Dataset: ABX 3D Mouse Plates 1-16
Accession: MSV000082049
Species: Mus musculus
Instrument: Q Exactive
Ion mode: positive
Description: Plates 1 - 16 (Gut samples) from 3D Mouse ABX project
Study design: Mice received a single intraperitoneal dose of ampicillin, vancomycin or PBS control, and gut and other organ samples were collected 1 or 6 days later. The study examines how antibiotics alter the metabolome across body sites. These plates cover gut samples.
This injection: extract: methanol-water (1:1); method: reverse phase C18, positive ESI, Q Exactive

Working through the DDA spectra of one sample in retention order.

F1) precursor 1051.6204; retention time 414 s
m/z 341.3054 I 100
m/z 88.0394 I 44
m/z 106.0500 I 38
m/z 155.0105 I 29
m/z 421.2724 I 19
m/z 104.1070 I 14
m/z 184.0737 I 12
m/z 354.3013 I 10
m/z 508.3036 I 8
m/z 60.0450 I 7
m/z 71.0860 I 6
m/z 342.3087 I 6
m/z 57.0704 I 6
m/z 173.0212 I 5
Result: The ion is C48H97N2O18P2+. Class: Glycerophospholipids.
Peak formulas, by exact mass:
508.3036 C24H47NO8P+
354.3013 C21H40NO3+
341.3054 C21H41O3+
184.0737 C5H15NO4P+
173.0212 C3H10O6P+
155.0105 C3H8O5P+
106.0500 C3H8NO3+
104.1070 C5H14NO+
88.0394 C3H6NO2+
71.0860 C5H11+
60.0450 C2H6NO+
57.0704 C4H9+

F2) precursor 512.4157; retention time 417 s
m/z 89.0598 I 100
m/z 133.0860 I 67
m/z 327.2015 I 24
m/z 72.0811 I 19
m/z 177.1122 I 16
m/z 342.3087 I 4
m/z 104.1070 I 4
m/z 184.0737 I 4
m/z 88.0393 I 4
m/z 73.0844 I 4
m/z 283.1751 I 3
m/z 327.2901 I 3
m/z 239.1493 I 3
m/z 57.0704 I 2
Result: C26H58NO8+; most likely C26H54O8 as [M+NH4]+. No structure assigned. Class: Organooxygen compounds.
Peak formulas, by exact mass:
327.2015 C14H31O8+ loss of C12H27N
177.1122 C8H17O4+
133.0860 C6H13O3+
89.0598 C4H9O2+
Ranked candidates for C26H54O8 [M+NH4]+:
Dodecylheptaglycol, CCCCCCCCCCCCOCCOCCOCCOCCOCCOCCOCCO (0.30)
CCCCCCCCCCC(C)OCCOCCOCCOCCOCCOCCOCCO (in silico) (0.05)
other (0.65)

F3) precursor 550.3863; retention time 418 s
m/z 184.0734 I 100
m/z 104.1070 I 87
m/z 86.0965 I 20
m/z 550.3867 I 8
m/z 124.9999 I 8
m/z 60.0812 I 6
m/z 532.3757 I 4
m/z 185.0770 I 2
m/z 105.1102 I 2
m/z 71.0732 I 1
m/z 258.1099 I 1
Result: lysophosphatidylcholine; LPC 20:1; C28H56NO7P; [M+H]+.
Peak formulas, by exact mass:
550.3867 C28H57NO7P+ precursor
184.0734 C5H15NO4P+
124.9999 C2H6O4P+
104.1070 C5H14NO+
86.0965 C5H12N+
60.0812 C3H10N+

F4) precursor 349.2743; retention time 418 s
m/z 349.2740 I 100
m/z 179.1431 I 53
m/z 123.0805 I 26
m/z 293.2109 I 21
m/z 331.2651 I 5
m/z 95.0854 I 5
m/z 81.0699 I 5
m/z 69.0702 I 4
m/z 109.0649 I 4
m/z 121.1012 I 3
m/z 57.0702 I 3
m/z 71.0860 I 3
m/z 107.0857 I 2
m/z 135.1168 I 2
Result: The ion is C22H37O3+.
Peak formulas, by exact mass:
349.2740 C22H37O3+ precursor
293.2109 C18H29O3+ loss of C4H8
179.1431 C12H19O+ loss of C10H18O2
123.0805 C8H11O+
121.1012 C9H13+
109.0649 C7H9O+
107.0857 C8H11+
95.0854 C7H11+
81.0699 C6H9+
71.0860 C5H11+
69.0702 C5H9+
57.0702 C4H9+

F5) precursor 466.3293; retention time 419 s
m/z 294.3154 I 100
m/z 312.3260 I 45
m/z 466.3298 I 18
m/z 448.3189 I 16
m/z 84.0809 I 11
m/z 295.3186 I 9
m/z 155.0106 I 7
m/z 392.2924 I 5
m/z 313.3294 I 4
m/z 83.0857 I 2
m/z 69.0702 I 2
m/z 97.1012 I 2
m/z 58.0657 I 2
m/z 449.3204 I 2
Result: C23H49NO6P+; most likely C23H48NO6P as [M+H]+. No structure assigned. Class: Glycerophospholipids.
Peak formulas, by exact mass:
466.3298 C23H49NO6P+ precursor
448.3189 C23H47NO5P+ loss of H2O
392.2924 C20H43NO4P+ loss of C3H6O2
312.3260 C20H42NO+ loss of C3H7O5P
294.3154 C20H40N+ loss of C3H9O6P
155.0106 C3H8O5P+
84.0809 C5H10N+

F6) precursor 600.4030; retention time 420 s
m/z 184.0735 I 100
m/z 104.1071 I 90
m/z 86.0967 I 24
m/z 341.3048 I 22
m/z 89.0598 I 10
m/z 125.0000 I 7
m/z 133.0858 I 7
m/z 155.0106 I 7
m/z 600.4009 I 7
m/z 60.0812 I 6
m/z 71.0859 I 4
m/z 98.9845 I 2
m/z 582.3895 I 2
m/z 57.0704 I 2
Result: Level 3: LPC 24:4 | C32H58NO7P | [M+H]+.
Peak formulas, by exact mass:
600.4009 C32H59NO7P+ precursor
341.3048 C21H41O3+
184.0735 C5H15NO4P+
155.0106 C3H8O5P+
125.0000 C2H6O4P+
104.1071 C5H14NO+
86.0967 C5H12N+
71.0859 C5H11+
60.0812 C3H10N+

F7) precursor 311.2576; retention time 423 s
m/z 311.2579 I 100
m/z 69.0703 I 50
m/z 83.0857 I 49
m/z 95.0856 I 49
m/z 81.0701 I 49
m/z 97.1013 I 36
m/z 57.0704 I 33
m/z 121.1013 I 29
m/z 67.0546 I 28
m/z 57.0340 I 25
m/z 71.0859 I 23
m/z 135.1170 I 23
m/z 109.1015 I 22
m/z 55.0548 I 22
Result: Lipid MG 16:1 (C19H36O4, [M+H-H2O]+), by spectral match.
Peak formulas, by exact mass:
311.2579 C19H35O3+ precursor
135.1170 C10H15+ loss of C9H20O3
121.1013 C9H13+ loss of C10H22O3
109.1015 C8H13+
97.1013 C7H13+
95.0856 C7H11+
83.0857 C6H11+
81.0701 C6H9+
71.0859 C5H11+
69.0703 C5H9+
67.0546 C5H7+
57.0704 C4H9+
57.0340 C3H5O+
55.0548 C4H7+

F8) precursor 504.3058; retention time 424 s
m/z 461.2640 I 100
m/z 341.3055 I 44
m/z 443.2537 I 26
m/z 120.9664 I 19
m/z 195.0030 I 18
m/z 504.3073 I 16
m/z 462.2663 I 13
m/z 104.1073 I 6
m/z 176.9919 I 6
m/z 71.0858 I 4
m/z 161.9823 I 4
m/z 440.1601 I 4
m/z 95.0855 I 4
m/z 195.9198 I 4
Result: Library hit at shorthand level: LPE 18:0 | C23H48NO7P | [M+Na]+.
Peak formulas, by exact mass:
504.3073 C23H48NNaO7P+ precursor
461.2640 C21H43NaO7P+ loss of C2H5N
443.2537 C21H41NaO6P+ loss of C2H7NO
341.3055 C21H41O3+ loss of C2H7NNaO4P
195.0030 C3H9NaO6P+
176.9919 C3H7NaO5P+
95.0855 C7H11+

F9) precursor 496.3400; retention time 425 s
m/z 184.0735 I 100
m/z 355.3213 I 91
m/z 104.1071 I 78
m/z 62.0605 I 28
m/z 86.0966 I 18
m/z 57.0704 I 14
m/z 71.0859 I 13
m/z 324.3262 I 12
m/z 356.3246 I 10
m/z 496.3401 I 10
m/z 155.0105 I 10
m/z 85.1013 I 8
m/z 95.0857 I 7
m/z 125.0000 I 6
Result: The ion is C24H51NO7P+. Class: Glycerophospholipids.
Peak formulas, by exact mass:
496.3401 C24H51NO7P+ precursor
355.3213 C22H43O3+ loss of C2H8NO4P
324.3262 C21H42NO+ loss of C3H9O6P
184.0735 C5H15NO4P+
155.0105 C3H8O5P+
125.0000 C2H6O4P+
104.1071 C5H14NO+
95.0857 C7H11+
86.0966 C5H12N+
85.1013 C6H13+
71.0859 C5H11+
62.0605 C2H8NO+
57.0704 C4H9+

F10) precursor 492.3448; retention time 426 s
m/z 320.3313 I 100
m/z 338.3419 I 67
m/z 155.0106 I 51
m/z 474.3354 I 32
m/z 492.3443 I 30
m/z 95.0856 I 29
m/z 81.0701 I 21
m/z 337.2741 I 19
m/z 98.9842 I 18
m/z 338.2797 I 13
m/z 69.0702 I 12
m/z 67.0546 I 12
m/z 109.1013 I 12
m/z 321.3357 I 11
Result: Lipid LPE O-20:2 (C25H50NO6P, [M+H]+); chains and positions are not fixed.
Peak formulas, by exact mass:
492.3443 C25H51NO6P+ precursor
474.3354 C25H49NO5P+ loss of H2O
338.3419 C22H44NO+ loss of C3H7O5P
337.2741 C21H37O3+ loss of C4H14NO3P
320.3313 C22H42N+ loss of C3H9O6P
155.0106 C3H8O5P+
109.1013 C8H13+
98.9842 H4O4P+
95.0856 C7H11+
81.0701 C6H9+
69.0702 C5H9+
67.0546 C5H7+

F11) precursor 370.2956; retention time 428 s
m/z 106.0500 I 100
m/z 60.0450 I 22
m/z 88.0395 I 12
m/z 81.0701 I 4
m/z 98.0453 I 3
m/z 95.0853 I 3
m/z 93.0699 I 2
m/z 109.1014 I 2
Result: The ion is C21H40NO4+. Class: Carboxylic acids and derivatives.
Peak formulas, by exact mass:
106.0500 C3H8NO3+
88.0395 C3H6NO2+
60.0450 C2H6NO+

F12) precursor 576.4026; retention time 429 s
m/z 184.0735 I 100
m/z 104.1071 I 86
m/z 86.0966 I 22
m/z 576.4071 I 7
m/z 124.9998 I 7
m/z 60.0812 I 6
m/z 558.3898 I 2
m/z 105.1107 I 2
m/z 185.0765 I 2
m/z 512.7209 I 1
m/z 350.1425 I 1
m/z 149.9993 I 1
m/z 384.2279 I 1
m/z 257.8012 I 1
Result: LPC 22:2, C30H58NO7P, [M+H]+; lysophosphatidylcholine by its class-specific fragments.
Peak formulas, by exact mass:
576.4071 C30H59NO7P+ precursor
184.0735 C5H15NO4P+
124.9998 C2H6O4P+
104.1071 C5H14NO+
86.0966 C5H12N+
60.0812 C3H10N+

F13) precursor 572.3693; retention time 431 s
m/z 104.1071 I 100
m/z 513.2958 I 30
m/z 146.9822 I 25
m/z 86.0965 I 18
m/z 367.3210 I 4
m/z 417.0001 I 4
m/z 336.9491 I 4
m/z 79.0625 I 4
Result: C28H56NNaO7P+; most likely C28H56NO7P as [M+Na]+. No structure assigned. Class: Glycerophospholipids.
Peak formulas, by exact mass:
513.2958 C25H47NaO7P+ loss of C3H9N
367.3210 C23H43O3+
146.9822 C2H5NaO4P+
104.1071 C5H14NO+
86.0965 C5H12N+

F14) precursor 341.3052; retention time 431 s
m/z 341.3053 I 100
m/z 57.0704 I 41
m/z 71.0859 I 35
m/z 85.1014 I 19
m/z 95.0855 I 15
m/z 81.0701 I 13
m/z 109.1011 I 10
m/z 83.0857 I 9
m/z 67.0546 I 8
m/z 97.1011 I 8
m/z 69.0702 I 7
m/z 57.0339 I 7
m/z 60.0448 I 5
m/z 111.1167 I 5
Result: The ion is C21H41O3+. Class: Glycerolipids.
Peak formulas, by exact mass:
341.3053 C21H41O3+ precursor
111.1167 C8H15+
109.1011 C8H13+
97.1011 C7H13+
95.0855 C7H11+
85.1014 C6H13+
83.0857 C6H11+
81.0701 C6H9+
71.0859 C5H11+
69.0702 C5H9+
67.0546 C5H7+
57.0704 C4H9+
57.0339 C3H5O+

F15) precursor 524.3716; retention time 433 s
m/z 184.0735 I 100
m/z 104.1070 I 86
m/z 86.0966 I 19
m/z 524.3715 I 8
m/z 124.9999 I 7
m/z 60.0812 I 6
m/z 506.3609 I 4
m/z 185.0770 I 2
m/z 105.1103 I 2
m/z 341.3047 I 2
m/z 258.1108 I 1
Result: LPC 18:0, C26H54NO7P, [M+H]+; lysophosphatidylcholine by its class-specific fragments.
Peak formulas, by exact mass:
524.3715 C26H55NO7P+ precursor
506.3609 C26H53NO6P+ loss of H2O
184.0735 C5H15NO4P+
124.9999 C2H6O4P+
104.1070 C5H14NO+
86.0966 C5H12N+
60.0812 C3H10N+

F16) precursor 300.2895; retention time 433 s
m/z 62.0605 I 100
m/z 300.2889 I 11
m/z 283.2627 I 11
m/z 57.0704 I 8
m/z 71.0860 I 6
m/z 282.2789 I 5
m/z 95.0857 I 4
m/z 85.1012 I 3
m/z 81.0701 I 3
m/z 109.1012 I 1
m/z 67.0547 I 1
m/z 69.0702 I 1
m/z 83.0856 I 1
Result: [M+H]+, C18H37NO2, CCCCCCCCCCCCCCCC(=O)NCCO, Palmitoylethanolamide [level 2] In shorthand, NAE 16:0. Chain, branch and double-bond positions are not determined. Belongs to Organic acids and derivatives / Carboximidic acids and derivatives.
Peak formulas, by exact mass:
300.2889 C18H38NO2+ precursor
283.2627 C18H35O2+ loss of NH3
282.2789 C18H36NO+ loss of H2O
109.1012 C8H13+ loss of C10H25NO2
95.0857 C7H11+
85.1012 C6H13+
83.0856 C6H11+
81.0701 C6H9+
71.0860 C5H11+
69.0702 C5H9+
67.0547 C5H7+
62.0605 C2H8NO+
57.0704 C4H9+

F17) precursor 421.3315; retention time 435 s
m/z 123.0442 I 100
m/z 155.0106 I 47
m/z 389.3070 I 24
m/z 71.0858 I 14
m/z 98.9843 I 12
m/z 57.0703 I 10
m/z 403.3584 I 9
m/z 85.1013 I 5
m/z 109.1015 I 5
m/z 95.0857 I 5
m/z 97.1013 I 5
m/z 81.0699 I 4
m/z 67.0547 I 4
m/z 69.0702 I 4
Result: C26H45O4+; most likely C26H44O4 as [M+H]+. No structure assigned.
Peak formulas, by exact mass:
389.3070 C25H41O3+ loss of CH4O
123.0442 C7H7O2+
109.1015 C8H13+
97.1013 C7H13+
95.0857 C7H11+
85.1013 C6H13+
81.0699 C6H9+
71.0858 C5H11+
57.0703 C4H9+

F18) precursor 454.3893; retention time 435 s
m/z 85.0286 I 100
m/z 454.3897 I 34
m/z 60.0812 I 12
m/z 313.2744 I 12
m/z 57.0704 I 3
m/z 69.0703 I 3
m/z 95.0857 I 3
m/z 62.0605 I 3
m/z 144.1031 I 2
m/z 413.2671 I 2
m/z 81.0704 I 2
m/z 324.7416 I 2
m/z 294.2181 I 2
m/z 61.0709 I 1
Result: The ion is C27H52NO4+. Class: Fatty Acyls.
Peak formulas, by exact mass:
454.3897 C27H52NO4+ precursor
313.2744 C19H37O3+ loss of C8H15NO
85.0286 C4H5O2+
60.0812 C3H10N+

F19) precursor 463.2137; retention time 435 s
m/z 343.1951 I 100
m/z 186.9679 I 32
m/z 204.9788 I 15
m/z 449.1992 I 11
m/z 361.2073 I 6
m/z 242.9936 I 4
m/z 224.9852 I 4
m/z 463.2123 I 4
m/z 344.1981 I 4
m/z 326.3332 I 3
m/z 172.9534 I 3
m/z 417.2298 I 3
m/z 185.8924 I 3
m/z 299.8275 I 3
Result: No confident match or formula.

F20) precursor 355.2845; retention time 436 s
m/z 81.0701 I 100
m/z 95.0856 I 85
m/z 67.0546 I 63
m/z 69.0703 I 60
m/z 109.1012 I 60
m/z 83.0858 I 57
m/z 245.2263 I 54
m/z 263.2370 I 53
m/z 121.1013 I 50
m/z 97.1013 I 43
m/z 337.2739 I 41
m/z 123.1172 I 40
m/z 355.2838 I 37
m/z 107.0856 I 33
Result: C21H39O4+; most likely C21H38O4 as [M+H]+. No structure assigned. Class: Fatty Acyls.
Peak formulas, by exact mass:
355.2838 C21H39O4+ precursor
337.2739 C21H37O3+ loss of H2O
263.2370 C18H31O+ loss of C3H8O3
245.2263 C18H29+ loss of C3H10O4
123.1172 C9H15+
121.1013 C9H13+
109.1012 C8H13+
107.0856 C8H11+
97.1013 C7H13+
95.0856 C7H11+
83.0858 C6H11+
81.0701 C6H9+
69.0703 C5H9+
67.0546 C5H7+

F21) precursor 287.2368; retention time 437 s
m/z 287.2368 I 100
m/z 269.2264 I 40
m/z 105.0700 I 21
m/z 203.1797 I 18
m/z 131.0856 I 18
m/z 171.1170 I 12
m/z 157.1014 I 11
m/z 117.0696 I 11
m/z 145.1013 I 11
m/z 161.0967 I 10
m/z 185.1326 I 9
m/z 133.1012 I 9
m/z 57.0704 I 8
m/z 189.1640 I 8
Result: The ion is C20H31O+.
Peak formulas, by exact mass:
287.2368 C20H31O+ precursor
269.2264 C20H29+ loss of H2O
203.1797 C15H23+ loss of C5H8O
189.1640 C14H21+ loss of C6H10O
185.1326 C14H17+ loss of C6H14O
171.1170 C13H15+ loss of C7H16O
161.0967 C11H13O+ loss of C9H18
157.1014 C12H13+ loss of C8H18O
145.1013 C11H13+ loss of C9H18O
133.1012 C10H13+ loss of C10H18O
131.0856 C10H11+ loss of C10H20O
117.0696 C9H9+ loss of C11H22O
105.0700 C8H9+ loss of C12H22O
57.0704 C4H9+

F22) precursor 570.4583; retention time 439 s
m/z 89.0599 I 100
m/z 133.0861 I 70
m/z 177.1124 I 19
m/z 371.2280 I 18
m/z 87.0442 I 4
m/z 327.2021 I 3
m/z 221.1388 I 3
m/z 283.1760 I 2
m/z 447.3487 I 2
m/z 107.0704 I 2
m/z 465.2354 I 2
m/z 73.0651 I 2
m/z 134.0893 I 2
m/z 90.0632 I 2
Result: C29H64NO9+; most likely C29H60O9 as [M+NH4]+. No structure assigned. Class: Organooxygen compounds.
Peak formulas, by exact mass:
371.2280 C16H35O9+ loss of C13H29N
177.1124 C8H17O4+
133.0861 C6H13O3+
89.0599 C4H9O2+
Ranked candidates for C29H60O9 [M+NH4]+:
CCCCCCCCCCCC(C)OCCOCCOCCOCCOCCOCCOCCOCCO (0.26)
CCCCCCCCCCCCCOCCOCCOCCOCCOCCOCCOCCOCCO (0.14)
CCCCCCCCCCC(CC)OCCOCCOCCOCCOCCOCCOCCOCCO (in silico) (0.04)
CCCCCCC(CCCCCC)OCCOCCOCCOCCOCCOCCOCCOCCO (in silico) (0.03)
other (0.53)

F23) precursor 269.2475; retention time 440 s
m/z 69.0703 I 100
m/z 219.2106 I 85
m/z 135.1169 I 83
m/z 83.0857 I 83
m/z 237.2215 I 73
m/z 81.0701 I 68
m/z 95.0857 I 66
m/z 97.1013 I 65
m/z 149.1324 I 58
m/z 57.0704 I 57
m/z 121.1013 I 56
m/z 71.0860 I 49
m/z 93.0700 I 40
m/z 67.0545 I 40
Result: The ion is C17H33O2+. Class: Fatty Acyls.
Peak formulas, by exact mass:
237.2215 C16H29O+ loss of CH4O
219.2106 C16H27+ loss of CH6O2
135.1169 C10H15+ loss of C7H18O2
121.1013 C9H13+ loss of C8H20O2
97.1013 C7H13+ loss of C10H20O2
95.0857 C7H11+ loss of C10H22O2
93.0700 C7H9+ loss of C10H24O2
83.0857 C6H11+ loss of C11H22O2
81.0701 C6H9+ loss of C11H24O2
71.0860 C5H11+ loss of C12H22O2
69.0703 C5H9+
67.0545 C5H7+
57.0704 C4H9+
Ranked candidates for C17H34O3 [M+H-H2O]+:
methyl 7-hydroxyhexadecanoate, CCCCCCCCCC(O)CCCCCC(=O)OC (0.07)
methyl 10-hydroxyhexadecanoate, CCCCCCC(O)CCCCCCCCC(=O)OC (0.07)
methyl 8-hydroxyhexadecanoate, CCCCCCCCC(O)CCCCCCC(=O)OC (0.06)
methyl 6-hydroxyhexadecanoate, CCCCCCCCCCC(O)CCCCC(=O)OC (0.05)
methyl 9-hydroxyhexadecanoate, CCCCCCCC(O)CCCCCCCC(=O)OC (0.03)
other (0.72)

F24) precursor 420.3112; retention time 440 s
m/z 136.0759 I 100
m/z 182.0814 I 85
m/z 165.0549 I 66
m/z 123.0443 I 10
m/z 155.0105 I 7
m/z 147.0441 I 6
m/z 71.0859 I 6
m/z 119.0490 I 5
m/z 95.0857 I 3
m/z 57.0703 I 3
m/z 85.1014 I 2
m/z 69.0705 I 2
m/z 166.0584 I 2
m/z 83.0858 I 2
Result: Level 2: Tyr-C16:0 | C25H41NO4 | [M+H]+ | CCCCCCCCCCCCCCCC(=O)NC(Cc1ccc(O)cc1)C(=O)O Chain, branch and double-bond positions are not determined.
Peak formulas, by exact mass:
182.0814 C9H12NO3+
165.0549 C9H9O3+
147.0441 C9H7O2+
136.0759 C8H10NO+
123.0443 C7H7O2+
119.0490 C8H7O+
95.0857 C7H11+
85.1014 C6H13+
83.0858 C6H11+
71.0859 C5H11+
57.0703 C4H9+

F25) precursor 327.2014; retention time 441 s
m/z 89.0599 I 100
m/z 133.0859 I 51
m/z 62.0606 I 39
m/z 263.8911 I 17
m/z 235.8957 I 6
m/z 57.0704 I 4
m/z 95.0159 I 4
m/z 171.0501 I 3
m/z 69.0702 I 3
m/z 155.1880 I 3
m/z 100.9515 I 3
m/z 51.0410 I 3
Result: Best structure, with high confidence: heptaethylene glycol, OCCOCCOCCOCCOCCOCCOCCO (C14H30O8, [M+H]+).
Peak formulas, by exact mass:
133.0859 C6H13O3+ loss of C8H18O5
89.0599 C4H9O2+
57.0704 C4H9+
Ranked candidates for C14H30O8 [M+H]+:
heptaethylene glycol, OCCOCCOCCOCCOCCOCCOCCO (0.97)
other (0.03)

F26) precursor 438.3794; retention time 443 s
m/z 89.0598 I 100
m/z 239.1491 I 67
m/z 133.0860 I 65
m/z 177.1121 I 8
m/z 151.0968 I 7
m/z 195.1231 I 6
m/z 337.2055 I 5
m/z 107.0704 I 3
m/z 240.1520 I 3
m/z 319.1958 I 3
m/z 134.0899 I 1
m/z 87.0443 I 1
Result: C23H52NO6+; most likely C23H48O6 as [M+NH4]+. No structure assigned. Class: Organooxygen compounds.
Peak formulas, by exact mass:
239.1491 C10H23O6+ loss of C13H29N
195.1231 C8H19O5+
151.0968 C6H15O4+
Ranked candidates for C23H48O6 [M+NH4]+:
2-[2-[2-[2-(2-tridecoxyethoxy)ethoxy]ethoxy]ethoxy]ethanol, CCCCCCCCCCCCCOCCOCCOCCOCCOCCO (0.14)
CCCCCCCCCCCC(C)OCCOCCOCCOCCOCCO (in silico) (0.09)
CCCCCCCC(CCCCC)OCCOCCOCCOCCOCCO (0.03)
other (0.74)

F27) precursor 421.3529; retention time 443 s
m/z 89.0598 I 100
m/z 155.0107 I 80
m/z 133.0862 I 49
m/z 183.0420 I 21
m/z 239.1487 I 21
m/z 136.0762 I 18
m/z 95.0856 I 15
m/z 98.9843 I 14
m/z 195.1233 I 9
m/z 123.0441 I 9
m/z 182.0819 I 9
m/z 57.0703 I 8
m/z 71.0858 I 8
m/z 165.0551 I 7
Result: C23H49O6+; most likely C23H48O6 as [M+H]+. No structure assigned. Class: Organooxygen compounds.
Peak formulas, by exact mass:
239.1487 C10H23O6+ loss of C13H26
195.1233 C8H19O5+
123.0441 C7H7O2+
95.0856 C7H11+
71.0858 C5H11+
57.0703 C4H9+
Ranked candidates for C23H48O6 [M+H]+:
2-[2-[2-[2-(2-tridecoxyethoxy)ethoxy]ethoxy]ethoxy]ethanol, CCCCCCCCCCCCCOCCOCCOCCOCCOCCO (0.12)
CCCCCCCCCCCC(C)OCCOCCOCCOCCOCCO (in silico) (0.03)
other (0.85)

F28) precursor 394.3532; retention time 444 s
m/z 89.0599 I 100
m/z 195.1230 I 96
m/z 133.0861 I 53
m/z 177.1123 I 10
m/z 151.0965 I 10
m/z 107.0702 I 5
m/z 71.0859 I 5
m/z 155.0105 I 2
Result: C21H48NO5+; most likely C21H44O5 as [M+NH4]+. No structure assigned. Class: Organooxygen compounds.
Peak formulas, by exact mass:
195.1230 C8H19O5+ loss of C13H29N
151.0965 C6H15O4+
107.0702 C4H11O3+
71.0859 C5H11+
Ranked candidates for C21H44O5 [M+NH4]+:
2-[2-[2-(2-tridecoxyethoxy)ethoxy]ethoxy]ethanol, CCCCCCCCCCCCCOCCOCCOCCOCCO (0.13)
2-[2-[2-(2-tridecan-7-yloxyethoxy)ethoxy]ethoxy]ethanol, CCCCCCC(CCCCCC)OCCOCCOCCOCCO (0.06)
CCCCCCCCCCCC(C)OCCOCCOCCOCCO (in silico) (0.04)
other (0.77)

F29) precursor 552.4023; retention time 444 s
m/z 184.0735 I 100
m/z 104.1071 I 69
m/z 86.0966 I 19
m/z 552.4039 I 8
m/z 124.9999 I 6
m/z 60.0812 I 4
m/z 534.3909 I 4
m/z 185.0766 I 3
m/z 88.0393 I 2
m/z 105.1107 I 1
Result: Lipid: LPC 20:0 (C28H58NO7P, [M+H]+).
Peak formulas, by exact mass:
552.4039 C28H59NO7P+ precursor
184.0735 C5H15NO4P+
124.9999 C2H6O4P+
104.1071 C5H14NO+
86.0966 C5H12N+
60.0812 C3H10N+

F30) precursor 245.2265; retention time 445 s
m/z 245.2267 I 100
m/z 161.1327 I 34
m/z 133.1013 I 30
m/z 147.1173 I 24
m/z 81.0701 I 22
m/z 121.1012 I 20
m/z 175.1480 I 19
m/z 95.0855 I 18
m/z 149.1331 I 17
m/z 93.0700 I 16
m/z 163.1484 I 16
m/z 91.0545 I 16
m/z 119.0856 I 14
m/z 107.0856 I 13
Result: The ion is best explained as C18H29+.
Peak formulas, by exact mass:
245.2267 C18H29+ precursor
175.1480 C13H19+ loss of C5H10
163.1484 C12H19+ loss of C6H10
161.1327 C12H17+ loss of C6H12
149.1331 C11H17+ loss of C7H12
147.1173 C11H15+ loss of C7H14
133.1013 C10H13+ loss of C8H16
121.1012 C9H13+ loss of C9H16
119.0856 C9H11+ loss of C9H18
107.0856 C8H11+ loss of C10H18
95.0855 C7H11+ loss of C11H18
93.0700 C7H9+ loss of C11H20
91.0545 C7H7+ loss of C11H22
81.0701 C6H9+ loss of C12H20

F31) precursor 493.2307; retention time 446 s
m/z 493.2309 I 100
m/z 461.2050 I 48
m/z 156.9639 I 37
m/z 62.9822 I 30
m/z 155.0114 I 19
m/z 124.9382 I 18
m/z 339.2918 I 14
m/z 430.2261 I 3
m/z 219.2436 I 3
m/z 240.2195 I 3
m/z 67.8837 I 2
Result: Not annotated.

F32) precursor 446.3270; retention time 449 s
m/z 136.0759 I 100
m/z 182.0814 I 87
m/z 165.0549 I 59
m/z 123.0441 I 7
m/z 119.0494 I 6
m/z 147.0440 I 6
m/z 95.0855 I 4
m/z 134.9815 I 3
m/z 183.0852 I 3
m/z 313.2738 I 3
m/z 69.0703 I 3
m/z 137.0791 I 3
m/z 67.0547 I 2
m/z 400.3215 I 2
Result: The ion is C27H44NO4+. Class: Carboxylic acids and derivatives.
Peak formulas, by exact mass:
182.0814 C9H12NO3+
165.0549 C9H9O3+
147.0440 C9H7O2+
136.0759 C8H10NO+
123.0441 C7H7O2+
119.0494 C8H7O+

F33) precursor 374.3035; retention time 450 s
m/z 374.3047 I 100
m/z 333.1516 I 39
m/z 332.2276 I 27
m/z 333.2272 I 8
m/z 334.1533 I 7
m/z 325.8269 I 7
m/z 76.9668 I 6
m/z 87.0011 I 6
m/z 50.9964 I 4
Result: Not annotated.
